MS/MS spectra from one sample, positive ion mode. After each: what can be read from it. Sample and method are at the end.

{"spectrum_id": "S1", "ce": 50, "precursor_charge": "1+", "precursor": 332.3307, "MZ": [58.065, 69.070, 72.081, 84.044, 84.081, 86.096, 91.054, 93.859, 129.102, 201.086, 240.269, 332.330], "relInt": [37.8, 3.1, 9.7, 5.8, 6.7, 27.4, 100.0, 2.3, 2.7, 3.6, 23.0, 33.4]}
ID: The ion is C23H42N+. Class: Benzene and substituted derivatives. Estimated probability 1.00. RT = 9.3 min.
Peak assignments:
  58.065: C3H8N+
  72.081: C4H10N+
  84.081: C5H10N+
  86.096: C5H12N+
  91.054: C7H7+
  240.269: C16H34N+ (C7H8 lost)
  332.330: C23H42N+ precursor

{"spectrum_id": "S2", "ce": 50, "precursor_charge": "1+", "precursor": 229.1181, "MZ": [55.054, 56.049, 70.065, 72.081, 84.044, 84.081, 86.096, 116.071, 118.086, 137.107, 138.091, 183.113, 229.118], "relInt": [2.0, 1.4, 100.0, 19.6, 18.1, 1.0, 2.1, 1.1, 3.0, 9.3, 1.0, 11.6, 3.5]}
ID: Likely formula C10H16N2O4 ([M+H]+, ion C10H17N2O4+). Class: Carboxylic acids and derivatives. Estimated probability 0.96. RT = 9.3 min.
Peak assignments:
  70.065: C4H8N+ (C6H9NO4 lost)
  72.081: C4H10N+ (C6H7NO4 lost)
  84.044: C4H6NO+ (C6H11NO3 lost)
  137.107: C8H13N2+ (C2H4O4 lost)
  183.113: C9H15N2O2+ (CH2O2 lost)
  229.118: C10H17N2O4+ precursor

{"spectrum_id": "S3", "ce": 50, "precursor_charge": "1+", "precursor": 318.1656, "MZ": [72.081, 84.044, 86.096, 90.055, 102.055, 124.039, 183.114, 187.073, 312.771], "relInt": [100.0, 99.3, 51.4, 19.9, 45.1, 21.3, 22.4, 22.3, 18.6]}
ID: Likely formula C13H23N3O6 ([M+H]+, ion C13H24N3O6+). Estimated probability 0.97. RT = 9.3 min.
Peak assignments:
  72.081: C4H10N+
  84.044: C4H6NO+
  86.096: C5H12N+
  90.055: C3H8NO2+
  102.055: C4H8NO2+
  124.039: C6H6NO2+ (C7H18N2O4 lost)
  183.114: C9H15N2O2+ (C4H9NO4 lost)
  187.073: C10H9N3O+•
Chance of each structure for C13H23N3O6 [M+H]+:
  Glu-Val-Ala, CC(NC(=O)C(NC(=O)C(N)CCC(=O)O)C(C)C)C(=O)O (0.21)
  not listed (0.79)

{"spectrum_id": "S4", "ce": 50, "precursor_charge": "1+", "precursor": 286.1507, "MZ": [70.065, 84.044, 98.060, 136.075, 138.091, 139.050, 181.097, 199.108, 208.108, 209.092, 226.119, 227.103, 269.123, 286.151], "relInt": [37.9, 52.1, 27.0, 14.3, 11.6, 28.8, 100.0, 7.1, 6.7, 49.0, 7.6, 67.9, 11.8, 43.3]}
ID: Likely formula C11H19N5O4 ([M+H]+, ion C11H20N5O4+). Class: Carboxylic acids and derivatives. Estimated probability 0.99. RT = 9.3 min.
Peak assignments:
  70.065: C4H8N+
  84.044: C4H6NO+
  98.060: C5H8NO+ (C6H12N4O3 lost)
  136.075: C8H10NO+ (C3H10N4O3 lost)
  138.091: C8H12NO+ (C3H8N4O3 lost)
  139.050: C6H7N2O2+ (C5H13N3O2 lost)
  181.097: C9H13N2O2+ (C2H7N3O2 lost)
  199.108: C9H15N2O3+ (C2H5N3O lost)
  208.108: C10H14N3O2+ (CH6N2O2 lost)
  209.092: C10H13N2O3+ (CH7N3O lost)
  226.119: C10H16N3O3+ (CH4N2O lost)
  227.103: C10H15N2O4+ (CH5N3 lost)
  269.123: C11H17N4O4+ (NH3 lost)
  286.151: C11H20N5O4+ precursor
Chance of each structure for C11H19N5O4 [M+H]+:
  cyclo(L-arginyl-glutamyl), N=C(N)NCCCC1NC(=O)C(CCC(=O)O)NC1=O (0.48)
  not listed (0.52)

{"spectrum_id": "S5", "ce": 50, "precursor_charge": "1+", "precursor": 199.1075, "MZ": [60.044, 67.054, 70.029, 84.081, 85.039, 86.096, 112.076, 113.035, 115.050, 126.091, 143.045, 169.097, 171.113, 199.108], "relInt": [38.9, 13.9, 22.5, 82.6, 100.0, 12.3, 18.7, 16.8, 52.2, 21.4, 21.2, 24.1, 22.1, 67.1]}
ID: The ion is C9H15N2O3+. Estimated probability 0.99. RT = 9.3 min.
Peak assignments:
  60.044: C2H6NO+ (C7H9NO2 lost)
  67.054: C5H7+ (C4H8N2O3 lost)
  70.029: C3H4NO+ (C6H11NO2 lost)
  84.081: C5H10N+ (C4H5NO3 lost)
  85.039: C3H5N2O+ (C6H10O2 lost)
  86.096: C5H12N+ (C4H3NO3 lost)
  112.076: C6H10NO+ (C3H5NO2 lost)
  113.035: C4H5N2O2+ (C5H10O lost)
  115.050: C4H7N2O2+ (C5H8O lost)
  126.091: C7H12NO+ (C2H3NO2 lost)
  143.045: C5H7N2O3+ (C4H8 lost)
  169.097: C8H13N2O2+ (CH2O lost)
  171.113: C8H15N2O2+ (CO lost)
  199.108: C9H15N2O3+ precursor

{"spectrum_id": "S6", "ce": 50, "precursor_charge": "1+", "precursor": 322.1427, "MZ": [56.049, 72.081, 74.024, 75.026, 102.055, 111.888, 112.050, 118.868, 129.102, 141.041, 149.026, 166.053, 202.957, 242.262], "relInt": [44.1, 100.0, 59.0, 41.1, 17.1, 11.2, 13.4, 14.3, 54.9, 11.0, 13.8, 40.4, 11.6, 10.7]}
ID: Likely formula C12H23N3O5S ([M+H]+, ion C12H24N3O5S+). Class: Polypeptides. Estimated probability 0.97. RT = 9.3 min.
Peak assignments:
  56.049: C3H6N+
  72.081: C4H10N+
  74.024: C2H4NO2+
  75.026: C3H7S+
  102.055: C4H8NO2+
  112.050: C4H6N3O+
  129.102: C6H13N2O+ (C6H11NO4S lost)
  149.026: C5H9O3S+ (C7H15N3O2 lost)
  166.053: C5H12NO3S+ (C7H12N2O2 lost)
Chance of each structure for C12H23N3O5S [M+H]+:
  CC(C)C(NC(=O)CN)C(=O)NC(CCS(C)=O)C(=O)O (in silico) (0.11)
  CC(C)C(N)C(=O)NCC(=O)NC(CCS(C)=O)C(=O)O (in silico) (0.03)
  not listed (0.86)

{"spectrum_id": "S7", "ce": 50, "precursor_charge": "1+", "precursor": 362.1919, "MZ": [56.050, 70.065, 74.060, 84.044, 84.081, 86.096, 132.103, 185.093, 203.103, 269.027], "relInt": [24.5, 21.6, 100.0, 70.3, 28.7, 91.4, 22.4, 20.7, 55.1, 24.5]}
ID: Likely formula C15H27N3O7 ([M+H]+, ion C15H28N3O7+). Class: Polypeptides. Estimated probability 0.96. RT = 9.3 min.
Peak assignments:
  56.050: C3H6N+
  70.065: C4H8N+
  74.060: C3H8NO+
  84.044: C4H6NO+
  84.081: C5H10N+
  86.096: C5H12N+
  203.103: C8H15N2O4+ (C7H13NO3 lost)

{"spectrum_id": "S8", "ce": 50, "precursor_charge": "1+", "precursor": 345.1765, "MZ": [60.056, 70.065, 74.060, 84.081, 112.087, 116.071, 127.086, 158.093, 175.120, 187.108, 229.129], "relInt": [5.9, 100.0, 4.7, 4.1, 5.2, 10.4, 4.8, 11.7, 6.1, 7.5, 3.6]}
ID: Likely formula C14H24N4O6 ([M+H]+, ion C14H25N4O6+). Class: Polypeptides. Estimated probability 0.97. RT = 9.3 min.
Peak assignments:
  70.065: C4H8N+
  74.060: C3H8NO+
  84.081: C5H10N+
  112.087: C5H10N3+
  116.071: C5H10NO2+
  127.086: C6H11N2O+
  158.093: C6H12N3O2+ (C8H13NO4 lost)
  175.120: C6H15N4O2+ (C8H10O4 lost)
  187.108: C8H15N2O3+ (C6H10N2O3 lost)
Chance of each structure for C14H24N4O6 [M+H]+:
  CC(NC(=O)C1CCCN1C(=O)CNC(=O)C(N)C(C)O)C(=O)O (in silico) (0.18)
  not listed (0.82)

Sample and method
Species: Escherichia coli
Mass spectrometer: Thermo Orbitrap Exploris 240
Run details: material: culture supernatant; strain: clinical isolate; dose: 4x MIC; time: 4 h
Title: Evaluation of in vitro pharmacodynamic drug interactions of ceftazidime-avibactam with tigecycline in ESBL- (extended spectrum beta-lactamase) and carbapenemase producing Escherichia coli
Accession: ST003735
